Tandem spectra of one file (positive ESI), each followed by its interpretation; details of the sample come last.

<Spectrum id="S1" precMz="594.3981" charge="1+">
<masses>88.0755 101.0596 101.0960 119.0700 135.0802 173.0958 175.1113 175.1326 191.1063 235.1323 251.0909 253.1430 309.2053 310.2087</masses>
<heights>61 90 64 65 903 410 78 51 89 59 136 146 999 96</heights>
<annotation>"" "C5H9O2+" "C6H13O+" "C5H11O3+" "C9H11O+" "C12H13O+" "C12H15O+" "C9H19O3+" "C12H15O2+" "C14H19O3+" "C13H15O5+" "C14H21O4+" "C18H29O4+" ""</annotation>
</Spectrum>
Ion C33H56NO8+, likely [M+NH4]+ of C33H52O8; structure open. Likely class: Benzene and substituted derivatives. (p = 0.98). Eluted at 429 s.
Chance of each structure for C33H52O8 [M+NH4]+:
- CCCCOCCOCC(O)COc1ccc(C(C)(C)c2ccc(OCC(O)COCCOCCCC)cc2)cc1 (in silico) 21%
- not listed 79%

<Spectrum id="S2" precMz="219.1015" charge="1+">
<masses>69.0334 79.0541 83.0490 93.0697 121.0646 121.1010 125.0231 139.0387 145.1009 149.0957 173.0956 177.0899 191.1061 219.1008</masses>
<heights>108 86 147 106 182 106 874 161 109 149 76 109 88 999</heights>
<annotation>"C4H5O+ loss of C9H10O2" "C6H7+ loss of C7H8O3" "C5H7O+ loss of C8H8O2" "C7H9+ loss of C6H6O3" "C8H9O+ loss of C5H6O2" "C9H13+ loss of C4H2O3" "C6H5O3+ loss of C7H10" "C7H7O3+ loss of C6H8" "C11H13+ loss of C2H2O3" "C10H13O+ loss of C3H2O2" "C12H13O+ loss of CH2O2" "C11H13O2+ loss of C2H2O" "C12H15O2+ loss of CO" "C13H15O3+ (precursor)"</annotation>
</Spectrum>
Composition C13H15O3+; not identified further. (p = 0.99). Eluted at 439 s.

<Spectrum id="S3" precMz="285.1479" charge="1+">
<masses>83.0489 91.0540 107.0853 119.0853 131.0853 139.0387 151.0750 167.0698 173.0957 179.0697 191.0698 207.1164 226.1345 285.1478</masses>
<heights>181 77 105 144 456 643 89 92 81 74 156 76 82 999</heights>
<annotation>"C5H7O+" "C7H7+ loss of C11H14O3" "C8H11+ loss of C10H10O3" "C9H11+ loss of C9H10O3" "C10H11+ loss of C8H10O3" "C7H7O3+ loss of C11H14" "C9H11O2+ loss of C9H10O" "C9H11O3+ loss of C9H10" "C12H13O+ loss of C6H8O2" "C10H11O3+ loss of C8H10" "C11H11O3+ loss of C7H10" "C16H15+ loss of C2H6O3" "C16H18O+•" "C18H21O3+ (precursor)"</annotation>
</Spectrum>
Composition C18H21O3+; not identified further. (p = 1.00). Eluted at 430 s.

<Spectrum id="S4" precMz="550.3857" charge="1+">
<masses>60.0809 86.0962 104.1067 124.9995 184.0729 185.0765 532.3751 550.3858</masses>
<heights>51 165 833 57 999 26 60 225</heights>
<annotation>"C3H10N+" "C5H12N+" "C5H14NO+" "C2H6O4P+" "C5H15NO4P+" "" "C28H55NO6P+ loss of H2O" "C28H57NO7P+ (precursor)"</annotation>
</Spectrum>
[M+H]+ of LPC 20:1, C28H56NO7P (rule-based lipid annotation). Eluted at 432 s.

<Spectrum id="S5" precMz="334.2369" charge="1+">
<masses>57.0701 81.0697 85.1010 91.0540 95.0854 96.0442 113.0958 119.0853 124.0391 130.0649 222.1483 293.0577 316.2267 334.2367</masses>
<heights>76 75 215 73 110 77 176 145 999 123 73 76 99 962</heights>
<annotation>"C4H9+" "C6H9+" "C6H13+" "C7H7+" "C7H11+" "C5H6NO+" "C7H13O+" "C9H11+" "C6H6NO2+" "C9H8N+" "C13H20NO2+ loss of C7H12O" "" "C20H30NO2+ loss of H2O" "C20H32NO3+ (precursor)"</annotation>
</Spectrum>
Composition C20H32NO3+; not identified further. (p = 0.99). Eluted at 432 s.

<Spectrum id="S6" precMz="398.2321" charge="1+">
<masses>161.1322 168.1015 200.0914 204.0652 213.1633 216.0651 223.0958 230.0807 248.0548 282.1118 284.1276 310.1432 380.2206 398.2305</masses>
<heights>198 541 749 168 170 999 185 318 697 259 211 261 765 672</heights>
<annotation>"C12H17+" "C9H14NO2+" "C9H14NO4+ loss of C15H18" "C11H10NO3+ loss of C13H22O" "C16H21+ loss of C8H11NO4" "C12H10NO3+ loss of C12H22O" "C12H15O4+ loss of C12H17N" "C13H12NO3+ loss of C11H20O" "" "C17H16NO3+ loss of C7H16O" "C17H18NO3+ loss of C7H14O" "C19H20NO3+ loss of C5H12O" "C24H30NO3+ loss of H2O" "C24H32NO4+ (precursor)"</annotation>
</Spectrum>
Ion C24H32NO4+, likely [M+H]+ of C24H31NO4; structure open. (p = 0.95). Eluted at 432 s.

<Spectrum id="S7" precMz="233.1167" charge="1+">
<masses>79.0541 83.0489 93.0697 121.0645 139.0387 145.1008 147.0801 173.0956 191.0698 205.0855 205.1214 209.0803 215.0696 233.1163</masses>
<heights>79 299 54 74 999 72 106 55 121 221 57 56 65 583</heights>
<annotation>"C6H7+ loss of C8H10O3" "C5H7O+ loss of C9H10O2" "C7H9+ loss of C7H8O3" "C8H9O+ loss of C6H8O2" "C7H7O3+ loss of C7H10" "C11H13+ loss of C3H4O3" "C10H11O+ loss of C4H6O2" "C12H13O+ loss of C2H4O2" "C11H11O3+ loss of C3H6" "C12H13O3+ loss of C2H4" "C13H17O2+ loss of CO" "" "" "C14H17O3+ (precursor)"</annotation>
</Spectrum>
Composition C14H17O3+; not identified further. (p = 1.00). Eluted at 438 s.

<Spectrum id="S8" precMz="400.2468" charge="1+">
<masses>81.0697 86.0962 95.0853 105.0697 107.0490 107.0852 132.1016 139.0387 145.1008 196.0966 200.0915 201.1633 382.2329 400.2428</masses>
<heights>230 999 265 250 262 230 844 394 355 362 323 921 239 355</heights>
<annotation>"C6H9+" "C5H12N+" "C7H11+" "C8H9+" "C7H7O+" "C8H11+" "C6H14NO2+" "C7H7O3+" "C11H13+" "C10H14NO3+" "C9H14NO4+" "C15H21+ loss of C9H13NO4" "" "C24H34NO4+ (precursor)"</annotation>
</Spectrum>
Ion C24H34NO4+, likely [M+H]+ of C24H33NO4; structure open. (p = 0.80). Eluted at 430 s.
Chance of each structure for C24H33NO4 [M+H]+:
- Altersetin, CC=CC=CC1C=CC2CC(C)CCC2C1(C)C(O)=C1C(=O)NC(C(C)O)C1=O 26%
- CC=CC=CC1C=CC2CC(C)CCC2C1(C)C(O)=C1C(=O)C(CO)N(C)C1=O 13%
- not listed 61%

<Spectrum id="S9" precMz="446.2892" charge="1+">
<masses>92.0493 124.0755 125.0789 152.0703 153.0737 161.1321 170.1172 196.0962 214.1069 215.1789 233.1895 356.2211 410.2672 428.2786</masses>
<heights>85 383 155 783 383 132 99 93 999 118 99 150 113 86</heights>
<annotation>"C6H6N+" "C7H10NO+" "" "C8H10NO2+" "" "C12H17+" "C9H16NO2+" "C10H14NO3+" "C10H16NO4+" "C16H23+" "C16H25O+" "C22H30NO3+ loss of C4H10O2" "C26H36NO3+ loss of 2 H2O" "C26H38NO4+ loss of H2O"</annotation>
</Spectrum>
Best ion formula, uncertain: C26H40NO5+. (p = 0.83). Eluted at 441 s.

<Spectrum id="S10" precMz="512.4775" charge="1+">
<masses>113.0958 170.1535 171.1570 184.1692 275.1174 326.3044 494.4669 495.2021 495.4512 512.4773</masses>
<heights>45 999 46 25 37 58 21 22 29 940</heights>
<annotation>"C7H13O+" "C10H20NO+" "" "" "" "C20H40NO2+ loss of C10H22N2O" "" "" "" "C30H62N3O3+ (precursor)"</annotation>
</Spectrum>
Best ion formula, uncertain: C30H62N3O3+. (p = 0.67). Eluted at 428 s.

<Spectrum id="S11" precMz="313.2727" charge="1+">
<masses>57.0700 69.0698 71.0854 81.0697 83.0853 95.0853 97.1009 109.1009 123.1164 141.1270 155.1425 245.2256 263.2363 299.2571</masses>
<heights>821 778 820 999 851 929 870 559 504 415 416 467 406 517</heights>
<annotation>"C4H9+" "C5H9+" "C5H11+" "C6H9+" "C6H11+" "C7H11+" "C7H13+" "C8H13+" "C9H15+ loss of C10H22O3" "C9H17O+ loss of C10H20O2" "C10H19O+ loss of C9H18O2" "C18H29+ loss of CH8O3" "C18H31O+ loss of CH6O2" "C18H35O3+ loss of CH2"</annotation>
</Spectrum>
Composition C19H37O3+; not identified further. Likely class: Fatty Acyls. (p = 1.00). Eluted at 426 s.

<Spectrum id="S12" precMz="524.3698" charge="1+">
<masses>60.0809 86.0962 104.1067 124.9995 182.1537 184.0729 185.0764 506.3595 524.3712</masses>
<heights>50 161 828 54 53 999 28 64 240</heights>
<annotation>"C3H10N+" "C5H12N+" "C5H14NO+" "C2H6O4P+" "C11H20NO+" "C5H15NO4P+" "" "C26H53NO6P+ loss of H2O" "C26H55NO7P+ (precursor)"</annotation>
</Spectrum>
[M+H]+ of LPC 18:0, C26H54NO7P (rule-based lipid annotation). Eluted at 430 s.

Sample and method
Source given for the study: Alternaria
Instrument: Q Exactive
Method: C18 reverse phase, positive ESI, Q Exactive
Time: 3 weeks
Material: fungal culture extract
Extract: ethyl acetate
Title: Chemical and Genetic Fungal Diversity
Tags: LCMS, ALTERNARIA
